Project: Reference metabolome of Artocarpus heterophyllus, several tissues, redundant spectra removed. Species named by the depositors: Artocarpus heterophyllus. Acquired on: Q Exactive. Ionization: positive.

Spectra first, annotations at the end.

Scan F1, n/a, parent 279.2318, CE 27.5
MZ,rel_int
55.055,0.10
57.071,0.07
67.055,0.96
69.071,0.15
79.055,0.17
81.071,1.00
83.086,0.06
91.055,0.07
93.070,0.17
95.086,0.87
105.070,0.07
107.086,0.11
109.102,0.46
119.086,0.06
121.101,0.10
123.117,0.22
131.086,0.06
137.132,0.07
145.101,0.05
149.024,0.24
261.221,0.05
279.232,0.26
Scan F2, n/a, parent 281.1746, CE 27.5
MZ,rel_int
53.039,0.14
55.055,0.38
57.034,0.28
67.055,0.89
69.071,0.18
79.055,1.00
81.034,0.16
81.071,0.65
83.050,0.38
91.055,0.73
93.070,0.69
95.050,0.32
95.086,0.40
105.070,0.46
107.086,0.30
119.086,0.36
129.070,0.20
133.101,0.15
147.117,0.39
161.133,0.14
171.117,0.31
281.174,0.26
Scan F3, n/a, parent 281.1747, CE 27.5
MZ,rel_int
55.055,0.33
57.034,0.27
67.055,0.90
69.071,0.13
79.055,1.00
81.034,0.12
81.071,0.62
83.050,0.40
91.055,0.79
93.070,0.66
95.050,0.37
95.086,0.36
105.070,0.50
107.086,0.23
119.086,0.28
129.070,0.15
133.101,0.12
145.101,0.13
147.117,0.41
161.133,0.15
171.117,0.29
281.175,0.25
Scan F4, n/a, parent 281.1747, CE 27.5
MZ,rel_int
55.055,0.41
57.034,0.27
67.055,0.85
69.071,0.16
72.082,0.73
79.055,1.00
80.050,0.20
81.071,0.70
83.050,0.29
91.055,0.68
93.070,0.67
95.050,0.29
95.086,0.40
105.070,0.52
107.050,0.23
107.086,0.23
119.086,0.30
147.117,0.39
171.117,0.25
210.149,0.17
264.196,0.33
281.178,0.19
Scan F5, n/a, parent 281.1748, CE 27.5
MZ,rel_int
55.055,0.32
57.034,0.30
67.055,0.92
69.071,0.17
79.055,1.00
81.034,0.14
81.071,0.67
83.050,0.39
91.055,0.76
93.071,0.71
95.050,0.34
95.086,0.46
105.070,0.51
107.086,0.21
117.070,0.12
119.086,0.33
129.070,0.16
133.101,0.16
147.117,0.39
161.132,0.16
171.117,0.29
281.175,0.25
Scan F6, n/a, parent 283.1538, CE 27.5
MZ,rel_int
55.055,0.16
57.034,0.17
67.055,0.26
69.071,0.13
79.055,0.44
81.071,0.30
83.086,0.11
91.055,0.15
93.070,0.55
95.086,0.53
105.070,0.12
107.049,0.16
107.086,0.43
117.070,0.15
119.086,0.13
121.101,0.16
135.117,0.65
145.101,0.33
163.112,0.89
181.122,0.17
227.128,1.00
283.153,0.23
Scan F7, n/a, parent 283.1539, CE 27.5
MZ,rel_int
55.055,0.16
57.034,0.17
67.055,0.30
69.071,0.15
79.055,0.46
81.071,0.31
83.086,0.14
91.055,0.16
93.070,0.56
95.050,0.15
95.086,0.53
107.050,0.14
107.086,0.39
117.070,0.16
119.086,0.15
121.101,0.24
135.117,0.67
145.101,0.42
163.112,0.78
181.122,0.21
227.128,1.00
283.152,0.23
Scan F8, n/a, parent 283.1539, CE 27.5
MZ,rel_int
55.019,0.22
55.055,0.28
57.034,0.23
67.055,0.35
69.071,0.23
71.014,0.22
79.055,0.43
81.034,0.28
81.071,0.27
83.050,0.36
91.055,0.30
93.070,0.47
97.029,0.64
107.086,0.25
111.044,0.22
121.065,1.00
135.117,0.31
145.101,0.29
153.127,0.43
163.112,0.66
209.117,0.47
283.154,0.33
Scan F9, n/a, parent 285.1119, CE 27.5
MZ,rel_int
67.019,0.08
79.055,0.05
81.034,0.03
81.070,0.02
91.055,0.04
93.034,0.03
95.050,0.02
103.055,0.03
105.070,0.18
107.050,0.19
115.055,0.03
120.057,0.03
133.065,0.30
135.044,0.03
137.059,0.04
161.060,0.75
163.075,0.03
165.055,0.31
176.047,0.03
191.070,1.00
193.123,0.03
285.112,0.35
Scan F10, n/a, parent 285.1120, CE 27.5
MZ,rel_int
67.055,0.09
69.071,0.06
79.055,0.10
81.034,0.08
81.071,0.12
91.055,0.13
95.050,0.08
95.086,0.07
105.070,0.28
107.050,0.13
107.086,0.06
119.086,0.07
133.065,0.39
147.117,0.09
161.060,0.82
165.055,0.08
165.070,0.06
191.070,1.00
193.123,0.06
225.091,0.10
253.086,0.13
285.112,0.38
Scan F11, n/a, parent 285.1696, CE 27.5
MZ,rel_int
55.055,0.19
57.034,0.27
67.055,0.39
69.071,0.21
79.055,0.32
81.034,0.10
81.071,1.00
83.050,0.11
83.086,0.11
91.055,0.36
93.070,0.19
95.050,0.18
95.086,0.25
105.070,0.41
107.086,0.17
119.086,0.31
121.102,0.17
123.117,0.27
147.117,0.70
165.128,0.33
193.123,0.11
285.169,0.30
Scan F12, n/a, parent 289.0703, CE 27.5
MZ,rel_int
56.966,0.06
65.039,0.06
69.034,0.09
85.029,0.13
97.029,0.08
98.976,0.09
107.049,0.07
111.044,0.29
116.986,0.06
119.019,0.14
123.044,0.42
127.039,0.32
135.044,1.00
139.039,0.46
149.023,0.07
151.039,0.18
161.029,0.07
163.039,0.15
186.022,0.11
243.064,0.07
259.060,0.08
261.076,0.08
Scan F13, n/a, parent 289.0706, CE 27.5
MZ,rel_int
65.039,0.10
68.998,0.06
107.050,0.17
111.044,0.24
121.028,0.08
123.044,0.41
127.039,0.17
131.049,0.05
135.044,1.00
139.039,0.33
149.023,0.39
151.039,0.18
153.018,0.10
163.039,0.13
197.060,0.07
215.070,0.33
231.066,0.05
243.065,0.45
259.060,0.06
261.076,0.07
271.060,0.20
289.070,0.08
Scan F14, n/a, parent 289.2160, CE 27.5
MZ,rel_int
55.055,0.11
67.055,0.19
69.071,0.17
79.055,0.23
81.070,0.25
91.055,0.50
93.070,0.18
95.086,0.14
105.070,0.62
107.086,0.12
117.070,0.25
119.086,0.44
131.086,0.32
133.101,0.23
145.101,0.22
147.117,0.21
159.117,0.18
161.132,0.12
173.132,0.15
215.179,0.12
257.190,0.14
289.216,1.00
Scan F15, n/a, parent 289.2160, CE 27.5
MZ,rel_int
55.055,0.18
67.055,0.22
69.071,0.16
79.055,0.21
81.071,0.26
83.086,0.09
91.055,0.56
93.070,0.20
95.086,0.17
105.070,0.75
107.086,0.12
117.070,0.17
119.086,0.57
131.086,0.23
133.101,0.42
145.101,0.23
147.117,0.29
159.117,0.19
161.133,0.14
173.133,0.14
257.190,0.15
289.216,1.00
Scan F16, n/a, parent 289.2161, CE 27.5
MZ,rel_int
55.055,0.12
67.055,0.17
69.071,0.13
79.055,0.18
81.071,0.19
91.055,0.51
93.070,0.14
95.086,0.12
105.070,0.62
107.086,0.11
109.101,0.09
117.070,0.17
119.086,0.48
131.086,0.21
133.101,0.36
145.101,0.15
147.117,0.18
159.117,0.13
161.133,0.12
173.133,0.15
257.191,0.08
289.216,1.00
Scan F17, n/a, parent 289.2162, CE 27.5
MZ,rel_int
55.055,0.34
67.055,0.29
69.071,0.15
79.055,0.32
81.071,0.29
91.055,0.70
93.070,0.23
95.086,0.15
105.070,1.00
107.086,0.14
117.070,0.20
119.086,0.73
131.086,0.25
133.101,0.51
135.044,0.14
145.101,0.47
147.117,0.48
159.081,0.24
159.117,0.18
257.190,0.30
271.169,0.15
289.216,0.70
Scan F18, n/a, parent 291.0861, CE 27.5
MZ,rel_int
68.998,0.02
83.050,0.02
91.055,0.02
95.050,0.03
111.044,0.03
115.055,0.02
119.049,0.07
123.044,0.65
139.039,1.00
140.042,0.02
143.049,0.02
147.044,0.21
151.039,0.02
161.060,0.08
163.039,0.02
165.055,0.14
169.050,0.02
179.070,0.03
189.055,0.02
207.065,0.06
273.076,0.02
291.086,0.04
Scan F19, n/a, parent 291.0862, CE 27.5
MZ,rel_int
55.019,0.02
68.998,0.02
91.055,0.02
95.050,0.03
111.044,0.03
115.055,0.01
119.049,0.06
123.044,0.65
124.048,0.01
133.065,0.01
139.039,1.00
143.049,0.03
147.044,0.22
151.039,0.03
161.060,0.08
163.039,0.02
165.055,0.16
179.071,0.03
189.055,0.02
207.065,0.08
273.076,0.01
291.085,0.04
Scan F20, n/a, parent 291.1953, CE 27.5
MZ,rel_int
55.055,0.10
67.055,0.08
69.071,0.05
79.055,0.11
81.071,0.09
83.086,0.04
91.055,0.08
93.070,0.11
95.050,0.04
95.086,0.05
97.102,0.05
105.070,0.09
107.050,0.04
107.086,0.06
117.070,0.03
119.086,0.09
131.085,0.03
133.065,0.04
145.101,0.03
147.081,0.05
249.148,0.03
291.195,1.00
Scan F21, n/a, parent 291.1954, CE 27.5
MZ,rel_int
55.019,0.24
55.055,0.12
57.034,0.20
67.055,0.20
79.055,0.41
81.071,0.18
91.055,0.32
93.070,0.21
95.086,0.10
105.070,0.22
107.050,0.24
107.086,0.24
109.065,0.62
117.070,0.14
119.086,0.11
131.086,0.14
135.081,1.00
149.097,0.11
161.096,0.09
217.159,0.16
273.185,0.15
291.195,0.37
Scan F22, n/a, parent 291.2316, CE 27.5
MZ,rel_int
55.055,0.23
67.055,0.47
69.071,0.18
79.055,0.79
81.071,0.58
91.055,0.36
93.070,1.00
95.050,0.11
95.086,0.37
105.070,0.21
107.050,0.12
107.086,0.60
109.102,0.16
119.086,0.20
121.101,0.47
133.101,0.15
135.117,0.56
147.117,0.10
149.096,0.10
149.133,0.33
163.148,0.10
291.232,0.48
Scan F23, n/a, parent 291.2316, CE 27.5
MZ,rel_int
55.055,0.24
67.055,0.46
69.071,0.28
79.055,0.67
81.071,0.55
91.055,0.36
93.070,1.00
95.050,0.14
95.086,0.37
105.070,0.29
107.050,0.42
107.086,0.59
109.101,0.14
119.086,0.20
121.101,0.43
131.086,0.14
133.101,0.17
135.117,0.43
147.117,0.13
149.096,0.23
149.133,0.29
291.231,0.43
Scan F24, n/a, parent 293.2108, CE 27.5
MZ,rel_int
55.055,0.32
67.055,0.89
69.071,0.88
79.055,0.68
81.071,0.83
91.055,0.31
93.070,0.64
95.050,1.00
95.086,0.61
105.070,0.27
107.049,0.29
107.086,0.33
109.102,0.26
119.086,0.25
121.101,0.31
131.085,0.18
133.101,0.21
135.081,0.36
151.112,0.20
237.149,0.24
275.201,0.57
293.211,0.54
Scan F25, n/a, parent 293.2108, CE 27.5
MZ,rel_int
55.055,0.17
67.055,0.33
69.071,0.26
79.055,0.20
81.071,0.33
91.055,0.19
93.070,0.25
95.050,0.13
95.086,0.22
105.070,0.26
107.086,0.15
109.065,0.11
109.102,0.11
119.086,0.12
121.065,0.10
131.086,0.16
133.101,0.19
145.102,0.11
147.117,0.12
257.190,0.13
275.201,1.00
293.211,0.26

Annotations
F1 (279.2318): Composition C18H31O2+; not identified further. Likely class: Fatty Acyls.
Annotated peaks: 55.055 C4H7+; 57.071 C4H9+; 67.055 C5H7+; 69.071 C5H9+; 79.055 C6H7+; 81.071 C6H9+; 83.086 C6H11+; 91.055 C7H7+; 93.070 C7H9+; 95.086 C7H11+; 105.070 C8H9+; 107.086 C8H11+; 109.102 C8H13+; 119.086 C9H11+; 121.101 C9H13+; 123.117 C9H15+; 131.086 C10H11+; 137.132 C10H17+; 145.101 C11H13+; 261.221 C18H29O+ loss of H2O; 279.232 precursor
F2 (281.1746): Composition C16H25O4+; not identified further.
Annotated peaks: 53.039 C4H5+; 55.055 C4H7+; 57.034 C3H5O+; 67.055 C5H7+; 69.071 C5H9+; 79.055 C6H7+; 81.034 C5H5O+; 81.071 C6H9+; 83.050 C5H7O+; 91.055 C7H7+; 93.070 C7H9+; 95.050 C6H7O+; 95.086 C7H11+; 105.070 C8H9+; 107.086 C8H11+; 119.086 C9H11+; 129.070 C10H9+; 133.101 C10H13+; 147.117 C11H15+; 161.133 C12H17+; 171.117 C13H15+; 281.174 precursor
F3 (281.1747): Composition C16H25O4+; not identified further.
Annotated peaks: 55.055 C4H7+; 57.034 C3H5O+; 67.055 C5H7+; 69.071 C5H9+; 79.055 C6H7+; 81.034 C5H5O+; 81.071 C6H9+; 83.050 C5H7O+; 91.055 C7H7+; 93.070 C7H9+; 95.050 C6H7O+; 95.086 C7H11+; 105.070 C8H9+; 107.086 C8H11+; 119.086 C9H11+; 129.070 C10H9+; 133.101 C10H13+; 145.101 C11H13+; 147.117 C11H15+; 161.133 C12H17+; 171.117 C13H15+; 281.175 precursor
F4 (281.1747): Composition C16H25O4+; not identified further.
Annotated peaks: 55.055 C4H7+; 57.034 C3H5O+; 67.055 C5H7+; 69.071 C5H9+; 79.055 C6H7+; 81.071 C6H9+; 83.050 C5H7O+; 91.055 C7H7+; 93.070 C7H9+; 95.050 C6H7O+; 95.086 C7H11+; 105.070 C8H9+; 107.050 C7H7O+; 107.086 C8H11+; 119.086 C9H11+; 147.117 C11H15+; 171.117 C13H15+; 281.178 precursor
F5 (281.1748): Composition C16H25O4+; not identified further.
Annotated peaks: 55.055 C4H7+; 57.034 C3H5O+; 67.055 C5H7+; 69.071 C5H9+; 79.055 C6H7+; 81.034 C5H5O+; 81.071 C6H9+; 83.050 C5H7O+; 91.055 C7H7+; 93.071 C7H9+; 95.050 C6H7O+; 95.086 C7H11+; 105.070 C8H9+; 107.086 C8H11+; 117.070 C9H9+; 119.086 C9H11+; 129.070 C10H9+; 133.101 C10H13+; 147.117 C11H15+; 161.132 C12H17+; 171.117 C13H15+; 281.175 precursor
F6 (283.1538): C15H23O5+; most likely C15H22O5 as [M+H]+. No structure assigned.
Annotated peaks: 55.055 C4H7+; 57.034 C3H5O+; 67.055 C5H7+; 69.071 C5H9+; 79.055 C6H7+; 81.071 C6H9+; 83.086 C6H11+; 91.055 C7H7+; 93.070 C7H9+; 95.086 C7H11+; 105.070 C8H9+; 107.049 C7H7O+; 107.086 C8H11+; 117.070 C9H9+; 119.086 C9H11+; 121.101 C9H13+; 135.117 C10H15+; 145.101 C11H13+; 163.112 C11H15O+; 181.122 C11H17O2+; 227.128 C12H19O4+ loss of C3H4O; 283.153 precursor
F7 (283.1539): C15H23O5+; most likely C15H22O5 as [M+H]+. No structure assigned.
Annotated peaks: 55.055 C4H7+; 57.034 C3H5O+; 67.055 C5H7+; 69.071 C5H9+; 79.055 C6H7+; 81.071 C6H9+; 83.086 C6H11+; 91.055 C7H7+; 93.070 C7H9+; 95.050 C6H7O+; 95.086 C7H11+; 107.050 C7H7O+; 107.086 C8H11+; 117.070 C9H9+; 119.086 C9H11+; 121.101 C9H13+; 135.117 C10H15+; 145.101 C11H13+; 163.112 C11H15O+; 181.122 C11H17O2+; 227.128 C12H19O4+ loss of C3H4O; 283.152 precursor
F8 (283.1539): Composition C15H23O5+; not identified further.
Annotated peaks: 55.019 C3H3O+; 55.055 C4H7+; 57.034 C3H5O+; 67.055 C5H7+; 69.071 C5H9+; 71.014 C3H3O2+; 79.055 C6H7+; 81.034 C5H5O+; 81.071 C6H9+; 83.050 C5H7O+; 91.055 C7H7+; 93.070 C7H9+; 97.029 C5H5O2+; 107.086 C8H11+; 111.044 C6H7O2+; 121.065 C8H9O+; 135.117 C10H15+; 145.101 C11H13+; 153.127 C10H17O+; 163.112 C11H15O+; 209.117 C12H17O3+ loss of C3H6O2; 283.154 precursor
F9 (285.1119): Composition C17H17O4+; not identified further.
Annotated peaks: 67.019 C4H3O+; 79.055 C6H7+; 91.055 C7H7+; 105.070 C8H9+; 107.050 C7H7O+; 133.065 C9H9O+; 161.060 C10H9O2+; 165.055 C9H9O3+; 191.070 C11H11O3+ loss of C6H6O; 285.112 precursor
F10 (285.1120): Composition C17H17O4+; not identified further.
Annotated peaks: 67.055 C5H7+; 69.071 C5H9+; 79.055 C6H7+; 81.034 C5H5O+; 81.071 C6H9+; 91.055 C7H7+; 95.050 C6H7O+; 95.086 C7H11+; 105.070 C8H9+; 107.050 C7H7O+; 107.086 C8H11+; 119.086 C9H11+; 133.065 C9H9O+; 161.060 C10H9O2+; 165.055 C9H9O3+; 165.070 C13H9+; 191.070 C11H11O3+ loss of C6H6O; 225.091 C15H13O2+ loss of C2H4O2; 253.086 C16H13O3+ loss of CH4O; 285.112 precursor
F11 (285.1696): Composition C15H25O5+; not identified further.
Annotated peaks: 55.055 C4H7+; 57.034 C3H5O+; 67.055 C5H7+; 69.071 C5H9+; 79.055 C6H7+; 81.034 C5H5O+; 81.071 C6H9+; 83.050 C5H7O+; 83.086 C6H11+; 91.055 C7H7+; 93.070 C7H9+; 95.050 C6H7O+; 95.086 C7H11+; 105.070 C8H9+; 107.086 C8H11+; 119.086 C9H11+; 121.102 C9H13+; 123.117 C9H15+; 147.117 C11H15+; 165.128 C11H17O+; 193.123 C12H17O2+ loss of C3H8O3; 285.169 precursor
F12 (289.0703): C15H13O6+; most likely C15H12O6 as [M+H]+. No structure assigned.
Structure candidates for C15H12O6 [M+H]+, most likely first: 2-(3,4-dihydroxyphenyl)-2H-chromene-3,5,7-triol, OC1=Cc2c(O)cc(O)cc2OC1c1ccc(O)c(O)c1: 0.12; Oc1ccc2c(c1)OC1c3c(O)cc(O)cc3OC2C1O: 0.06; 2-(2,6-dihydroxyphenyl)-5,7-dihydroxy-4H-chromen-3-one, O=C1Cc2c(O)cc(O)cc2OC1c1c(O)cccc1O: 0.05; not listed: 0.77
Annotated peaks: 65.039 C5H5+; 69.034 C4H5O+; 85.029 C4H5O2+; 97.029 C5H5O2+; 107.049 C7H7O+; 111.044 C6H7O2+; 123.044 C7H7O2+; 127.039 C6H7O3+; 135.044 C8H7O2+; 139.039 C7H7O3+; 149.023 C8H5O3+; 151.039 C8H7O3+; 163.039 C9H7O3+; 259.060 C14H11O5+ loss of CH2O; 261.076 C14H13O5+ loss of CO
F13 (289.0706): C15H13O6+; most likely C15H12O6 as [M+H]+. No structure assigned.
Structure candidates for C15H12O6 [M+H]+, most likely first: O=C1Cc2c(O)cc(O)cc2OC1c1ccc(O)c(O)c1: 0.08; 4-(5,7-dihydroxy-2H-chromen-3-yl)benzene-1,2,3-triol, Oc1cc(O)c2c(c1)OCC(c1ccc(O)c(O)c1O)=C2: 0.05; 2-(2,6-dihydroxyphenyl)-5,7-dihydroxy-4H-chromen-3-one, O=C1Cc2c(O)cc(O)cc2OC1c1c(O)cccc1O: 0.03; not listed: 0.84
Annotated peaks: 65.039 C5H5+; 68.998 C3HO2+; 107.050 C7H7O+; 111.044 C6H7O2+; 121.028 C7H5O2+; 123.044 C7H7O2+; 127.039 C6H7O3+; 131.049 C9H7O+; 135.044 C8H7O2+; 139.039 C7H7O3+; 149.023 C8H5O3+; 151.039 C8H7O3+; 153.018 C7H5O4+; 163.039 C9H7O3+; 197.060 C13H9O2+ loss of C2H4O4; 215.070 C13H11O3+ loss of C2H2O3; 231.066 C13H11O4+ loss of C2H2O2; 243.065 C14H11O4+ loss of CH2O2; 259.060 C14H11O5+ loss of CH2O; 261.076 C14H13O5+ loss of CO; 271.060 C15H11O5+ loss of H2O; 289.070 precursor
F14 (289.2160): Composition C19H29O2+; not identified further.
Annotated peaks: 55.055 C4H7+; 67.055 C5H7+; 69.071 C5H9+; 79.055 C6H7+; 81.070 C6H9+; 91.055 C7H7+; 93.070 C7H9+; 95.086 C7H11+; 105.070 C8H9+; 107.086 C8H11+; 117.070 C9H9+; 119.086 C9H11+; 131.086 C10H11+; 133.101 C10H13+; 145.101 C11H13+; 147.117 C11H15+; 159.117 C12H15+; 161.132 C12H17+; 173.132 C13H17+; 215.179 C16H23+ loss of C3H6O2; 257.190 C18H25O+ loss of CH4O; 289.216 precursor
F15 (289.2160): Composition C19H29O2+; not identified further.
Annotated peaks: 55.055 C4H7+; 67.055 C5H7+; 69.071 C5H9+; 79.055 C6H7+; 81.071 C6H9+; 83.086 C6H11+; 91.055 C7H7+; 93.070 C7H9+; 95.086 C7H11+; 105.070 C8H9+; 107.086 C8H11+; 117.070 C9H9+; 119.086 C9H11+; 131.086 C10H11+; 133.101 C10H13+; 145.101 C11H13+; 147.117 C11H15+; 159.117 C12H15+; 161.133 C12H17+; 173.133 C13H17+; 257.190 C18H25O+ loss of CH4O; 289.216 precursor
F16 (289.2161): Composition C19H29O2+; not identified further.
Annotated peaks: 55.055 C4H7+; 67.055 C5H7+; 69.071 C5H9+; 79.055 C6H7+; 81.071 C6H9+; 91.055 C7H7+; 93.070 C7H9+; 95.086 C7H11+; 105.070 C8H9+; 107.086 C8H11+; 109.101 C8H13+; 117.070 C9H9+; 119.086 C9H11+; 131.086 C10H11+; 133.101 C10H13+; 145.101 C11H13+; 147.117 C11H15+; 159.117 C12H15+; 161.133 C12H17+; 173.133 C13H17+; 257.191 C18H25O+ loss of CH4O; 289.216 precursor
F17 (289.2162): Composition C19H29O2+; not identified further.
Annotated peaks: 55.055 C4H7+; 67.055 C5H7+; 69.071 C5H9+; 79.055 C6H7+; 81.071 C6H9+; 91.055 C7H7+; 93.070 C7H9+; 95.086 C7H11+; 105.070 C8H9+; 107.086 C8H11+; 117.070 C9H9+; 119.086 C9H11+; 131.086 C10H11+; 133.101 C10H13+; 135.044 C8H7O2+; 145.101 C11H13+; 147.117 C11H15+; 159.081 C11H11O+; 159.117 C12H15+; 257.190 C18H25O+ loss of CH4O; 289.216 precursor
F18 (291.0861): [M+H]+ of epicatechin (C15H14O6); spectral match. Oc1cc(O)c2c(c1)OC(c1ccc(O)c(O)c1)C(O)C2 Could also be 3`,4,4`,5,7-Pentahydroxyflavan (Oc1cc(O)c2c(c1)OC(c1ccc(O)c(O)c1)CC2O).
Annotated peaks: 68.998 C3HO2+; 83.050 C5H7O+; 91.055 C7H7+; 95.050 C6H7O+; 111.044 C6H7O2+; 115.055 C9H7+; 119.049 C8H7O+; 123.044 C7H7O2+; 139.039 C7H7O3+; 143.049 C10H7O+; 147.044 C9H7O2+; 151.039 C8H7O3+; 161.060 C10H9O2+; 163.039 C9H7O3+; 165.055 C9H9O3+; 169.050 C8H9O4+; 179.070 C10H11O3+; 189.055 C11H9O3+; 207.065 C11H11O4+ loss of C4H4O2; 273.076 C15H13O5+ loss of H2O; 291.086 precursor
F19 (291.0862): C15H14O6, seen as [M+H]+. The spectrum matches epicatechin, Oc1cc(O)c2c(c1)OC(c1ccc(O)c(O)c1)C(O)C2 (MSI level 2). Ambiguous: 3`,4,4`,5,7-Pentahydroxyflavan (Oc1cc(O)c2c(c1)OC(c1ccc(O)c(O)c1)CC2O) fits too.
Annotated peaks: 55.019 C3H3O+; 68.998 C3HO2+; 91.055 C7H7+; 95.050 C6H7O+; 111.044 C6H7O2+; 115.055 C9H7+; 119.049 C8H7O+; 123.044 C7H7O2+; 133.065 C9H9O+; 139.039 C7H7O3+; 143.049 C10H7O+; 147.044 C9H7O2+; 151.039 C8H7O3+; 161.060 C10H9O2+; 163.039 C9H7O3+; 165.055 C9H9O3+; 179.071 C10H11O3+; 189.055 C11H9O3+; 207.065 C11H11O4+ loss of C4H4O2; 273.076 C15H13O5+ loss of H2O; 291.085 precursor
F20 (291.1953): Composition C18H27O3+; not identified further.
Annotated peaks: 55.055 C4H7+; 67.055 C5H7+; 69.071 C5H9+; 79.055 C6H7+; 81.071 C6H9+; 83.086 C6H11+; 91.055 C7H7+; 93.070 C7H9+; 95.050 C6H7O+; 95.086 C7H11+; 97.102 C7H13+; 105.070 C8H9+; 107.050 C7H7O+; 107.086 C8H11+; 117.070 C9H9+; 119.086 C9H11+; 131.085 C10H11+; 133.065 C9H9O+; 145.101 C11H13+; 147.081 C10H11O+; 249.148 C15H21O3+ loss of C3H6; 291.195 precursor
F21 (291.1954): Composition C18H27O3+; not identified further.
Annotated peaks: 55.019 C3H3O+; 55.055 C4H7+; 57.034 C3H5O+; 67.055 C5H7+; 79.055 C6H7+; 81.071 C6H9+; 91.055 C7H7+; 93.070 C7H9+; 95.086 C7H11+; 105.070 C8H9+; 107.050 C7H7O+; 107.086 C8H11+; 109.065 C7H9O+; 117.070 C9H9+; 119.086 C9H11+; 131.086 C10H11+; 135.081 C9H11O+; 149.097 C10H13O+; 161.096 C11H13O+; 217.159 C15H21O+ loss of C3H6O2; 273.185 C18H25O2+ loss of H2O; 291.195 precursor
F22 (291.2316): Composition C19H31O2+; not identified further.
Annotated peaks: 55.055 C4H7+; 67.055 C5H7+; 69.071 C5H9+; 79.055 C6H7+; 81.071 C6H9+; 91.055 C7H7+; 93.070 C7H9+; 95.050 C6H7O+; 95.086 C7H11+; 105.070 C8H9+; 107.050 C7H7O+; 107.086 C8H11+; 109.102 C8H13+; 119.086 C9H11+; 121.101 C9H13+; 133.101 C10H13+; 135.117 C10H15+; 147.117 C11H15+; 149.096 C10H13O+; 149.133 C11H17+; 163.148 C12H19+; 291.232 precursor
F23 (291.2316): Composition C19H31O2+; not identified further.
Annotated peaks: 55.055 C4H7+; 67.055 C5H7+; 69.071 C5H9+; 79.055 C6H7+; 81.071 C6H9+; 91.055 C7H7+; 93.070 C7H9+; 95.050 C6H7O+; 95.086 C7H11+; 105.070 C8H9+; 107.050 C7H7O+; 107.086 C8H11+; 109.101 C8H13+; 119.086 C9H11+; 121.101 C9H13+; 131.086 C10H11+; 133.101 C10H13+; 135.117 C10H15+; 147.117 C11H15+; 149.096 C10H13O+; 149.133 C11H17+; 291.231 precursor
F24 (293.2108): Composition C18H29O3+; not identified further. Likely class: Fatty Acyls.
Annotated peaks: 55.055 C4H7+; 67.055 C5H7+; 69.071 C5H9+; 79.055 C6H7+; 81.071 C6H9+; 91.055 C7H7+; 93.070 C7H9+; 95.050 C6H7O+; 95.086 C7H11+; 105.070 C8H9+; 107.049 C7H7O+; 107.086 C8H11+; 109.102 C8H13+; 119.086 C9H11+; 121.101 C9H13+; 131.085 C10H11+; 133.101 C10H13+; 135.081 C9H11O+; 151.112 C10H15O+; 237.149 C14H21O3+ loss of C4H8; 275.201 C18H27O2+ loss of H2O; 293.211 precursor
F25 (293.2108): C18H29O3+; most likely C18H28O3 as [M+H]+. No structure assigned.
Annotated peaks: 55.055 C4H7+; 67.055 C5H7+; 69.071 C5H9+; 79.055 C6H7+; 81.071 C6H9+; 91.055 C7H7+; 93.070 C7H9+; 95.050 C6H7O+; 95.086 C7H11+; 105.070 C8H9+; 107.086 C8H11+; 109.065 C7H9O+; 109.102 C8H13+; 119.086 C9H11+; 121.065 C8H9O+; 131.086 C10H11+; 133.101 C10H13+; 145.102 C11H13+; 147.117 C11H15+; 257.190 C18H25O+ loss of 2 H2O; 275.201 C18H27O2+ loss of H2O; 293.211 precursor
